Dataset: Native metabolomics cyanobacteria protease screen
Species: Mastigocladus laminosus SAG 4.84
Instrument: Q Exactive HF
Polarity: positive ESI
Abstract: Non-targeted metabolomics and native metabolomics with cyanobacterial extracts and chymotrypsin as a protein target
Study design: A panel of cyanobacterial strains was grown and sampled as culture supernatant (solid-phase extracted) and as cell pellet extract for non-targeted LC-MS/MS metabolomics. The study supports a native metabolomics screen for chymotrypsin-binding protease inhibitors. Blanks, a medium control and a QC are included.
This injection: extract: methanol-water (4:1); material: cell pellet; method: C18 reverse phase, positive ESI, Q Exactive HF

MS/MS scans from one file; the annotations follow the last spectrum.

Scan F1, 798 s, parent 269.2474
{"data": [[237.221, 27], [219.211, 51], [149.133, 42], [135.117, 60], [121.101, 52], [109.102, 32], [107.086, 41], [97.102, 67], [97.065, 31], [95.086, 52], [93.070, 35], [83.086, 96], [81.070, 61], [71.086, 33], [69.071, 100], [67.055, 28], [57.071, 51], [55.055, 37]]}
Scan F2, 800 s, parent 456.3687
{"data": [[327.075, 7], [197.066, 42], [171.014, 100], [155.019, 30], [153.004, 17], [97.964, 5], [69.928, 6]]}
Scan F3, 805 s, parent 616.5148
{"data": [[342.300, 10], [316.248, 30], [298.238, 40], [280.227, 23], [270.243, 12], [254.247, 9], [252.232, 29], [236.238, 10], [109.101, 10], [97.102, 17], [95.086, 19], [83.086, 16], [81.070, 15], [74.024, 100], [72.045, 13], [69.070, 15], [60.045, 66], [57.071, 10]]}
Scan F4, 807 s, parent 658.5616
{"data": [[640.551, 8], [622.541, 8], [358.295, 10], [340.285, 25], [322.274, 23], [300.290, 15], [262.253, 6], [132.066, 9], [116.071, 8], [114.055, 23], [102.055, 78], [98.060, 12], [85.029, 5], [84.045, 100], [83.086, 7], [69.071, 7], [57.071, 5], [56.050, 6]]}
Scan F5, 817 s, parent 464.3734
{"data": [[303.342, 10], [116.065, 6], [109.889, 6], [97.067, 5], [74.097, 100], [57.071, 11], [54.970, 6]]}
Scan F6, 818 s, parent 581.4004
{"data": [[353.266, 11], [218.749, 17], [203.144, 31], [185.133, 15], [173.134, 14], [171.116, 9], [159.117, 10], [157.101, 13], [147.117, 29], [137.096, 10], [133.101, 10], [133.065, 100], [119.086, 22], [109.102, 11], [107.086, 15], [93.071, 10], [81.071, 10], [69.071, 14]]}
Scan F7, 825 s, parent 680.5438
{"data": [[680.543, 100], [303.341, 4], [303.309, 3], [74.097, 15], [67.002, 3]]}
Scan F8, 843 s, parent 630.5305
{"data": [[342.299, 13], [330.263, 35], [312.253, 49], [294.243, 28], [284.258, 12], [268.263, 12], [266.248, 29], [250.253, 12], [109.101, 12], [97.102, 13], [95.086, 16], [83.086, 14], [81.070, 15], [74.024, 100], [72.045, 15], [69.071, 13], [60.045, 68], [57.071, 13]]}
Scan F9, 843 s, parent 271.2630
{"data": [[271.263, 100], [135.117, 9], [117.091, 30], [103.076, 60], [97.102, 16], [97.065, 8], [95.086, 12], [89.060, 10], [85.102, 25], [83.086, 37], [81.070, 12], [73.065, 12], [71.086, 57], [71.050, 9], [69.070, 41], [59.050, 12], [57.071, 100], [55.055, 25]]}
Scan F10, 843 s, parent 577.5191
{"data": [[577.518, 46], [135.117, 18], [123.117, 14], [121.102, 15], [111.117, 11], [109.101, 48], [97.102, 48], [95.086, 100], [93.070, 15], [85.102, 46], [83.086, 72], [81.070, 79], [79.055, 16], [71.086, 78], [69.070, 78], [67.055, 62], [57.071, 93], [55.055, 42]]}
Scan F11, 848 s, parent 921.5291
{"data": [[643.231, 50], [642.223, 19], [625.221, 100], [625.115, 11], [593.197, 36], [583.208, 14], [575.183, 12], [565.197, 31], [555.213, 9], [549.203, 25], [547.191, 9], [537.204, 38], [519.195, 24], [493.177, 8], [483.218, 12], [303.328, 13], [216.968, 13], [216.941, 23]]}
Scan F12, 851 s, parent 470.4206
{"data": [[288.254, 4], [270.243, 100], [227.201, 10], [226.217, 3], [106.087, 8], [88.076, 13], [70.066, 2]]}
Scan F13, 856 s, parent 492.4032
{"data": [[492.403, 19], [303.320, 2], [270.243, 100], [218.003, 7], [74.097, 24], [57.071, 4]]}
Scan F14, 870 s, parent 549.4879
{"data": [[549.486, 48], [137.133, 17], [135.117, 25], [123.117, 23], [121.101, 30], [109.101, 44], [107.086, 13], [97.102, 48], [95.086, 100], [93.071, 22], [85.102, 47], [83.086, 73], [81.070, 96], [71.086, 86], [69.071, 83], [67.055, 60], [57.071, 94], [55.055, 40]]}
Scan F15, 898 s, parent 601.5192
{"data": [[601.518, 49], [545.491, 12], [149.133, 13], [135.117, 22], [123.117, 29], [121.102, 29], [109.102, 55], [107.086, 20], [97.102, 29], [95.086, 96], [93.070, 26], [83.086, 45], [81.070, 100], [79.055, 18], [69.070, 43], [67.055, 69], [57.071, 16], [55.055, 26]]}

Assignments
F1 (269.2474): Ion formula C17H33O2+; adduct and structure open. Class: Fatty Acyls.
Chance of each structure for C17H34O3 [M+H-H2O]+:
methyl 7-hydroxyhexadecanoate, CCCCCCCCCC(O)CCCCCC(=O)OC, p=7%
methyl 10-hydroxyhexadecanoate, CCCCCCC(O)CCCCCCCCC(=O)OC, p=7%
methyl 8-hydroxyhexadecanoate, CCCCCCCCC(O)CCCCCCC(=O)OC, p=6%
methyl 6-hydroxyhexadecanoate, CCCCCCCCCCC(O)CCCCC(=O)OC, p=5%
methyl 9-hydroxyhexadecanoate, CCCCCCCC(O)CCCCCCCC(=O)OC, p=3%
something else, p=72%
Peak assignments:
m/z 237.221 C16H29O+ (loss of CH4O)
m/z 219.211 C16H27+ (loss of CH6O2)
m/z 135.117 C10H15+
m/z 121.101 C9H13+
m/z 109.102 C8H13+
m/z 107.086 C8H11+
m/z 97.102 C7H13+
m/z 97.065 C6H9O+
m/z 95.086 C7H11+
m/z 93.070 C7H9+
m/z 83.086 C6H11+
m/z 81.070 C6H9+
m/z 71.086 C5H11+
m/z 69.071 C5H9+
m/z 67.055 C5H7+
m/z 57.071 C4H9+
m/z 55.055 C4H7+
F2 (456.3687): Not annotated.
F3 (616.5148): Ion C35H70NO7+, likely [M+H]+ of C35H69NO7; structure open.
Peak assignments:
m/z 298.238 C17H32NO3+
m/z 252.232 C16H30NO+
m/z 236.238 C16H30N+
m/z 109.101 C8H13+
m/z 97.102 C7H13+
m/z 95.086 C7H11+
m/z 83.086 C6H11+
m/z 81.070 C6H9+
m/z 74.024 C2H4NO2+
m/z 72.045 C3H6NO+
m/z 69.070 C5H9+
m/z 60.045 C2H6NO+
m/z 57.071 C4H9+
F4 (658.5616): Ion C38H76NO7+, likely [M+H]+ of C38H75NO7; structure open.
Peak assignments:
m/z 640.551 C38H74NO6+ (loss of H2O)
m/z 622.541 C38H72NO5+ (loss of 2 H2O)
m/z 358.295 C20H40NO4+
m/z 340.285 C20H38NO3+
m/z 322.274 C20H36NO2+
m/z 300.290 C18H38NO2+
m/z 262.253 C18H32N+
m/z 132.066 C5H10NO3+
m/z 116.071 C5H10NO2+
m/z 114.055 C5H8NO2+
m/z 102.055 C4H8NO2+
m/z 98.060 C5H8NO+
m/z 85.029 C4H5O2+
m/z 84.045 C4H6NO+
m/z 83.086 C6H11+
m/z 69.071 C5H9+
m/z 57.071 C4H9+
m/z 56.050 C3H6N+
F5 (464.3734): Ion formula C28H50NO4+; adduct and structure open.
Peak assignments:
m/z 74.097 C4H12N+
m/z 57.071 C4H9+
F6 (581.4004): Ion C40H53O3+, likely [M+H]+ of C40H52O3; structure open. Class: Prenol lipids.
Chance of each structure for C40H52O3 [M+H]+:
Phoenicoxanthin, CC(C=CC=C(C)C=CC1=C(C)C(=O)CCC1(C)C)=CC=CC=C(C)C=CC=C(C)C=CC1=C(C)C(=O)C(O)CC1(C)C, p=15%
something else, p=85%
Peak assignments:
m/z 203.144 C14H19O+
m/z 185.133 C14H17+
m/z 173.134 C13H17+
m/z 159.117 C12H15+
m/z 157.101 C12H13+
m/z 147.117 C11H15+
m/z 137.096 C9H13O+
m/z 133.101 C10H13+
m/z 133.065 C9H9O+
m/z 119.086 C9H11+
m/z 109.102 C8H13+
m/z 107.086 C8H11+
m/z 93.071 C7H9+
m/z 81.071 C6H9+
m/z 69.071 C5H9+
F7 (680.5438): Ion C38H75NNaO7+, likely [M+Na]+ of C38H75NO7; structure open. Another ion of the same compound would help confirm this.
Peak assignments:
m/z 680.543 precursor
m/z 74.097 C4H12N+
m/z 67.002 H3O4+
F8 (630.5305): Ion C36H72NO7+, likely [M+H]+ of C36H71NO7; structure open.
Peak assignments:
m/z 294.243 C18H32NO2+
m/z 268.263 C17H34NO+
m/z 266.248 C17H32NO+
m/z 250.253 C17H32N+
m/z 109.101 C8H13+
m/z 97.102 C7H13+
m/z 95.086 C7H11+
m/z 83.086 C6H11+
m/z 81.070 C6H9+
m/z 74.024 C2H4NO2+
m/z 72.045 C3H6NO+
m/z 69.071 C5H9+
m/z 60.045 C2H6NO+
m/z 57.071 C4H9+
F9 (271.2630): Ion C17H35O2+, likely [M+H]+ of C17H34O2; structure open. Class: Fatty Acyls.
Chance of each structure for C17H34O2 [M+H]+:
Methyl hexadecanoate, CCCCCCCCCCCCCCCC(=O)OC, p=38%
something else, p=62%
Peak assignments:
m/z 271.263 precursor
m/z 135.117 C10H15+
m/z 117.091 C6H13O2+
m/z 103.076 C5H11O2+
m/z 97.102 C7H13+
m/z 97.065 C6H9O+
m/z 95.086 C7H11+
m/z 85.102 C6H13+
m/z 83.086 C6H11+
m/z 81.070 C6H9+
m/z 73.065 C4H9O+
m/z 71.086 C5H11+
m/z 71.050 C4H7O+
m/z 69.070 C5H9+
m/z 59.050 C3H7O+
m/z 57.071 C4H9+
m/z 55.055 C4H7+
F10 (577.5191): Ion formula C37H69O4+; adduct and structure open. Class: Glycerolipids.
Peak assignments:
m/z 577.518 precursor
m/z 135.117 C10H15+
m/z 123.117 C9H15+
m/z 121.102 C9H13+
m/z 111.117 C8H15+
m/z 109.101 C8H13+
m/z 97.102 C7H13+
m/z 95.086 C7H11+
m/z 93.070 C7H9+
m/z 85.102 C6H13+
m/z 83.086 C6H11+
m/z 81.070 C6H9+
m/z 79.055 C6H7+
m/z 71.086 C5H11+
m/z 69.070 C5H9+
m/z 67.055 C5H7+
m/z 57.071 C4H9+
m/z 55.055 C4H7+
F11 (921.5291): No annotation.
F12 (470.4206): Ion formula C28H56NO4+; adduct and structure open. Class: Fatty Acyls.
Peak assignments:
m/z 288.254 C16H34NO3+
m/z 270.243 C16H32NO2+
m/z 227.201 C14H27O2+
m/z 106.087 C4H12NO2+
m/z 88.076 C4H10NO+
F13 (492.4032): Ion C28H55NNaO4+, likely [M+Na]+ of C28H55NO4; structure open. Class: Fatty Acyls. Another ion of the same compound would help confirm this.
Peak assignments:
m/z 492.403 precursor
m/z 270.243 C16H32NO2+
m/z 74.097 C4H12N+
F14 (549.4879): Ion formula C35H65O4+; adduct and structure open. Class: Glycerolipids.
Peak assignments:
m/z 549.486 precursor
m/z 137.133 C10H17+
m/z 135.117 C10H15+
m/z 123.117 C9H15+
m/z 121.101 C9H13+
m/z 109.101 C8H13+
m/z 107.086 C8H11+
m/z 97.102 C7H13+
m/z 95.086 C7H11+
m/z 93.071 C7H9+
m/z 85.102 C6H13+
m/z 83.086 C6H11+
m/z 81.070 C6H9+
m/z 71.086 C5H11+
m/z 69.071 C5H9+
m/z 67.055 C5H7+
m/z 57.071 C4H9+
m/z 55.055 C4H7+
F15 (601.5192): Ion formula C39H69O4+; adduct and structure open. Class: Glycerolipids.
Peak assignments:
m/z 601.518 precursor
m/z 149.133 C11H17+
m/z 135.117 C10H15+
m/z 123.117 C9H15+
m/z 121.102 C9H13+
m/z 109.102 C8H13+
m/z 107.086 C8H11+
m/z 97.102 C7H13+
m/z 95.086 C7H11+
m/z 93.070 C7H9+
m/z 83.086 C6H11+
m/z 81.070 C6H9+
m/z 79.055 C6H7+
m/z 69.070 C5H9+
m/z 67.055 C5H7+
m/z 57.071 C4H9+
m/z 55.055 C4H7+
